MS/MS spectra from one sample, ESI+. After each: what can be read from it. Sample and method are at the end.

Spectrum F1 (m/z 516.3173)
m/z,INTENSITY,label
180.087,6,C6H14NO5+
255.211,47,C19H27+
273.221,53,C19H29O+
291.232,100,C19H31O2+
319.226,10,C20H31O3+ loss of C6H15NO6
337.237,5,
Ion C26H46NO9+, likely [M+NH4]+ of C26H42O9; structure open. Class: Prenol lipids. Confidence 0.99. tR 5.4 min.
Candidates for C26H42O9 [M+NH4]+, with the chance of each: CC1(C(=O)OC2OC(CO)C(O)C(O)C2O)CCCC2(C)C3CCC4CC3(CCC12)CC4(O)CO 0.12 | CC1(C(O)CO)CC=C2C(CCC3C(C)(C(=O)OC4OC(CO)C(O)C(O)C4O)CCCC23C)C1 0.05 | something else 0.83

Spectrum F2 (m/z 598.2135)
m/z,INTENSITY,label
85.029,6,C4H5O2+
97.029,12,C5H5O2+
105.034,100,C7H5O+
109.029,9,C6H5O2+
123.044,15,C7H7O2+
127.039,28,C6H7O3+
145.049,9,C6H9O4+
249.050,5,
249.076,99,C13H13O5+
267.086,59,C13H15O6+
C27H32O14, [M+NH4]+: O=C(OCC1OC(Oc2ccc(O)cc2COC(=O)C2(O)C(O)CCC(O)C2O)C(O)C(O)C1O)c1ccccc1 or an isomer (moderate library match). Class: Organooxygen compounds. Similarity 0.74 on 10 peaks. tR 5.4 min.

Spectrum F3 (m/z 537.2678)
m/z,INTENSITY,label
205.084,8,C10H14NaO3+
336.395,5,
339.194,6,C20H28NaO3+ loss of C6H14O7
357.204,23,C20H30NaO4+ loss of C6H12O6
375.214,100,C20H32NaO5+ loss of C6H10O5
537.267,65,C26H42NaO10+ precursor
Ion C26H42NaO10+, likely [M+Na]+ of C26H42O10; structure open. Class: Prenol lipids. Confidence 0.90. tR 5.4 min.

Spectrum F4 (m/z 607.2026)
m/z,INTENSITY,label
72.887,5,
100.017,5,
121.029,40,C7H5O2+
135.081,20,C9H11O+
145.065,10,C10H9O+
163.075,100,C10H11O2+
181.086,19,C10H13O3+
265.071,9,C13H13O6+
325.127,17,
336.376,8,
336.411,8,
563.615,6,
570.079,7,
Ion formula C29H35O14+; adduct and structure open. Confidence 0.93. tR 5.4 min.

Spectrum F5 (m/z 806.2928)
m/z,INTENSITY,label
69.034,4,C4H5O+
73.029,7,C3H5O2+
85.029,24,C4H5O2+
97.029,12,C5H5O2+
115.039,13,C5H7O3+
126.055,24,C6H8NO2+
127.039,4,C6H7O3+
129.055,10,C6H9O3+
138.055,30,C7H8NO2+
144.065,4,C6H10NO3+
145.050,6,C6H9O4+
149.045,5,C5H9O5+
168.066,27,C8H10NO3+
186.076,21,C8H12NO4+
204.087,100,C8H14NO5+
225.076,4,C11H13O5+
366.139,22,C14H24NO10+
Ion formula C31H52NO23+; adduct and structure open. Class: Organooxygen compounds. Confidence 0.91. tR 5.5 min.

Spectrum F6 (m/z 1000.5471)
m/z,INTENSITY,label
126.055,15,C6H8NO2+
138.055,32,C7H8NO2+
144.066,8,C6H10NO3+
168.065,23,C8H10NO3+
186.076,38,C8H12NO4+
204.087,100,C8H14NO5+
222.098,13,C8H16NO6+
366.139,28,C14H24NO10+
409.348,5,C29H45O+
Ion formula C50H82NO19+; adduct and structure open. Confidence 0.97. tR 5.5 min.

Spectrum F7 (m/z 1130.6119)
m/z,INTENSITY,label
126.055,15,C6H8NO2+
138.055,39,C7H8NO2+
144.066,7,C6H10NO3+
168.065,32,C8H10NO3+
186.076,39,C8H12NO4+
204.087,100,C8H14NO5+
205.193,5,
222.096,6,
336.409,6,
366.140,34,C14H24NO10+
Ion formula C56H92NO22+; adduct and structure open. Another ion of the same compound would help confirm this. Confidence 0.95. tR 5.7 min.

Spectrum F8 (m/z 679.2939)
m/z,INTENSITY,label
331.099,4,
349.111,33,C12H22NaO10+
489.248,6,
617.293,7,C31H46NaO11+ loss of CH2O3
635.303,100,C31H48NaO12+ loss of CO2
679.293,22,C32H48NaO14+ precursor
Ion C32H48NaO14+, likely [M+Na]+ of C32H48O14; structure open. Confidence 0.93. tR 5.7 min.

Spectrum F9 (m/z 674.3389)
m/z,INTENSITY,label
57.034,6,C3H5O+
71.050,41,C4H7O+
75.045,6,C3H7O2+
83.050,9,C5H7O+
85.029,95,C4H5O2+
111.044,9,C6H7O2+
127.039,6,C6H7O3+
129.055,70,C6H9O3+
145.050,5,C6H9O4+
147.065,32,C6H11O4+
159.066,5,C7H11O4+
164.092,9,C6H14NO4+
241.195,10,C18H25+
269.190,11,C19H25O+
285.185,100,C19H25O2+
287.200,15,C19H27O2+
295.169,7,C20H23O2+
313.180,31,C20H25O3+
331.190,93,C20H27O4+
349.201,32,C20H29O5+
Ion C32H52NO14+, likely [M+NH4]+ of C32H48O14; structure open. Confidence 0.96. tR 5.7 min.

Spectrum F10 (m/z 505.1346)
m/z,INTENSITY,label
69.034,4,C4H5O+
85.029,23,C4H5O2+
87.008,4,C3H3O3+
97.029,8,C5H5O2+
99.044,4,C5H7O2+
105.018,9,C3H5O4+
109.029,9,C6H5O2+
127.039,25,C6H7O3+
145.050,12,C6H9O4+
147.029,5,C5H7O5+
159.029,12,C6H7O5+
195.029,16,C9H7O5+
219.029,5,C11H7O5+
257.081,100,C15H13O4+
261.040,10,C13H9O6+
281.082,12,C17H13O4+
299.091,24,C17H15O5+
323.091,14,
347.091,6,C21H15O5+ loss of C3H10O7
365.102,20,C21H17O6+ loss of C3H8O6
Ion C24H25O12+, likely [M+H]+ of C24H24O12; structure open. Class: Flavonoids. Confidence 1.00. tR 5.8 min.
Candidates for C24H24O12 [M+H]+, with the chance of each: O=C(O)CC(=O)OCC1OC(Oc2cc(O)c3c(c2)OC(c2ccccc2)CC3=O)C(O)C(O)C1O (in silico) 0.18 | O=C(O)CC(=O)OCC1OC(Oc2cc(O)cc3c2C(=O)CC(c2ccccc2)O3)C(O)C(O)C1O (in silico) 0.03 | something else 0.79

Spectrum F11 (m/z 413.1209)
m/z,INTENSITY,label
90.881,1,
130.836,1,
146.028,1,
185.042,10,C6H10NaO5+
219.229,1,
225.115,1,
251.068,11,C14H12NaO3+ loss of C6H10O5
252.892,2,
303.035,1,
305.062,1,
336.388,2,
409.274,1,
413.120,100,C20H22NaO8+ precursor
Ion formula C20H22NaO8+; adduct and structure open. Confidence 0.93. tR 5.8 min.

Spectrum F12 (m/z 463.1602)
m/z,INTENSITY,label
121.029,55,C7H5O2+
207.028,19,C10H7O5+
219.065,40,C12H11O4+
231.028,23,C12H7O5+
231.064,25,
235.060,15,
237.075,18,C12H13O5+
249.039,11,C12H9O6+
249.076,100,C13H13O5+
273.040,16,
273.076,54,C15H13O5+ loss of C8H14O5
283.060,13,C16H11O5+ loss of C7H16O5
285.075,42,C16H13O5+ loss of C7H14O5
291.050,11,
297.076,15,C17H13O5+ loss of C6H14O5
303.086,16,C16H15O6+ loss of C7H12O4
311.090,14,
313.107,87,C18H17O5+ loss of C5H10O5
315.086,41,
325.070,17,
325.107,54,C19H17O5+ loss of C4H10O5
333.096,25,
343.117,33,
367.118,73,C21H19O6+ loss of C2H8O4
379.118,81,C22H19O6+ loss of CH8O4
391.118,35,C23H19O6+ loss of H8O4
409.129,22,C23H21O7+ loss of 3 H2O
427.139,30,C23H23O8+ loss of 2 H2O
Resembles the [M+H]+ spectrum of 1,5-anhydro-1-[2,4,6-trihydroxy-3-(4-hydroxybenzoyl)phenyl]-d-glucitol (O=C(c1ccc(O)cc1)c1c(O)cc(O)c(C2OC(CO)C(O)C(O)C2O)c1O, m/z 409.1129); the precursor differs by +C4H6. Formula C23H26O10, [M+H]+. The formula is firmer than the structure. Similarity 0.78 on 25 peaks. tR 5.9 min.

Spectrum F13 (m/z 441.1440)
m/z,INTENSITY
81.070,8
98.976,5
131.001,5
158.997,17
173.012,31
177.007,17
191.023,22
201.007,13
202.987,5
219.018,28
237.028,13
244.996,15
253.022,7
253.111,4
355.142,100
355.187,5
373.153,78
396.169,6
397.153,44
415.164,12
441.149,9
Not annotated. tR 6.0 min.

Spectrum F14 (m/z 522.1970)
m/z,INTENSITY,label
82.965,5,
85.029,41,C4H5O2+
85.972,5,
91.055,100,C7H7+
97.029,24,C5H5O2+
99.044,10,C5H7O2+
105.019,17,C3H5O4+
109.029,18,C6H5O2+
127.039,69,C6H7O3+
129.019,5,C5H5O4+
145.050,38,C6H9O4+
147.029,6,C5H7O5+
159.029,21,C6H7O5+
195.978,7,
231.050,12,C9H11O7+
274.051,6,
Ion C25H32NO11+, likely [M+NH4]+ of C25H28O11; structure open. Confidence 0.97. tR 6.2 min.

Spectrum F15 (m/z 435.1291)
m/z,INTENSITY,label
62.997,7,
121.029,17,C7H5O2+
179.034,8,C9H7O4+
191.034,25,C10H7O4+
203.033,23,C11H7O4+
209.044,23,C10H9O5+
219.028,9,
221.045,92,C11H9O5+
239.055,8,
245.045,69,C13H9O5+ loss of C8H14O5
257.045,34,C14H9O5+ loss of C7H14O5
263.056,7,
269.045,15,C15H9O5+ loss of C6H14O5
273.074,15,
275.055,24,C14H11O6+ loss of C7H12O4
285.076,100,C16H13O5+ loss of C5H10O5
287.055,74,C15H11O6+ loss of C6H12O4
297.077,25,C17H13O5+ loss of C4H10O5
305.065,26,C15H13O7+ loss of C6H10O3
315.087,30,C17H15O6+ loss of C4H8O4
323.075,13,
339.086,60,C19H15O6+ loss of C2H8O4
351.087,44,C20H15O6+ loss of CH8O4
363.086,23,C21H15O6+ loss of H8O4
369.096,8,C20H17O7+ loss of CH6O3
381.098,14,C21H17O7+ loss of 3 H2O
399.108,24,C21H19O8+ loss of 2 H2O
417.122,15,
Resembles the [M+H]+ spectrum of 1,5-anhydro-1-[2,4,6-trihydroxy-3-(4-hydroxybenzoyl)phenyl]-d-glucitol (O=C(c1ccc(O)cc1)c1c(O)cc(O)c(C2OC(CO)C(O)C(O)C2O)c1O, m/z 409.1129); the precursor differs by +C2H2. So [M+H]+ of C21H22O10. Treat the relationship as a lead only. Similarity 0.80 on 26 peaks. tR 6.3 min.

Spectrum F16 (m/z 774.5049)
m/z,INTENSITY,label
110.084,30,
184.073,59,C5H15NO4P+
712.504,100,
756.493,22,
774.505,36,C44H73NO8P+ precursor
PC 36:8, C44H72NO8P, [M+H]+; phosphatidylcholine by its class-specific fragments. Sum composition; the individual chains are not resolved. tR 7.5 min.

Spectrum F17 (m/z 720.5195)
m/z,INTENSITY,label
121.065,64,C8H9O+
326.211,3,C21H28NO2+
446.269,20,C29H36NO3+
464.279,14,C29H38NO4+
702.509,12,C45H68NO5+ loss of H2O
720.519,100,C45H70NO6+ precursor
Ion formula probably C45H70NO6+. Confidence 0.50. tR 7.6 min.

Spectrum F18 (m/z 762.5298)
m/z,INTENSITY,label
81.071,2,C6H9+
83.086,2,C6H11+
86.097,2,
95.086,2,C7H11+
97.101,2,C7H13+
100.112,2,
184.073,22,C5H15NO4P+
185.077,5,
186.078,2,
223.010,2,
324.159,7,
426.239,2,
573.487,17,C37H65O4+ loss of C3H12NO6P
762.530,100,C40H77NO10P+ precursor
Ion formula C40H77NO10P+; adduct and structure open. Class: Glycerophospholipids. Confidence 0.93. tR 7.7 min.

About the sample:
Source: Cola nitida
Mass spectrometer: Orbitrap Fusion
Material: leaf
Setting: botanical garden, adult live plants
Data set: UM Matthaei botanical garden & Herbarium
